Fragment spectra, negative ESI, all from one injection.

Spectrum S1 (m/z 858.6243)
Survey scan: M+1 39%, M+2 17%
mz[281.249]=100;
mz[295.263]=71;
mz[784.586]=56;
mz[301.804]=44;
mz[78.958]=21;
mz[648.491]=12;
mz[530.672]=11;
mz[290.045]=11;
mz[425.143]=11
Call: Lipid: PC 18:1_19:1 (C45H86NO8P, [M+CH3COO]-). Observed at 6.3 min. Energy setting: 40.
Peak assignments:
- m/z 78.958 O3P-
- m/z 281.249 C18H33O2-
- m/z 295.263 C19H35O2-
- m/z 784.586 C44H83NO8P- (C3H6O2 lost)

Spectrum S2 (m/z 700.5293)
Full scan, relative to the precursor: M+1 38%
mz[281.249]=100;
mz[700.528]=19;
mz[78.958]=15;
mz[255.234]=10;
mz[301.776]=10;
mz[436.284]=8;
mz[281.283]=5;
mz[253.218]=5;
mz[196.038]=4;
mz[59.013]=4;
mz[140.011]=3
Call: Likely formula C39H76NO7P ([M-H]-, ion C39H75NO7P-). Likely class: Glycerophospholipids. Estimated probability 0.96. Observed at 6.3 min. Energy setting: 40.
Peak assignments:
- m/z 196.038 C5H11NO5P-
- m/z 281.249 C18H33O2-
- m/z 436.284 C21H43NO6P-
- m/z 700.528 C39H75NO7P- precursor

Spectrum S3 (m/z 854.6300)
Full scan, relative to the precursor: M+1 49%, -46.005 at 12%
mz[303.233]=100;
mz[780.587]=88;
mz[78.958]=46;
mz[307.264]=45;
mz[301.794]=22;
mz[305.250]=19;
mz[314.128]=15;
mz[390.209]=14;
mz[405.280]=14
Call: Ion formula C48H89NO9P-; adduct and structure open. Estimated probability 0.98. Observed at 6.3 min. Energy setting: 40.
Peak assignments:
- m/z 78.958 O3P-
- m/z 303.233 C20H31O2-
- m/z 307.264 C20H35O2-
- m/z 314.128 C15H23O5P-•
- m/z 405.280 C28H37O2-

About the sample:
Species: Homo sapiens; Rickettsia parkeri
Instrument: Thermo Q Exactive HF hybrid Orbitrap
Run details: material: A549 cells; time: 4 days; strain: A549; treatment: Rickettsia parkeri infection
Project: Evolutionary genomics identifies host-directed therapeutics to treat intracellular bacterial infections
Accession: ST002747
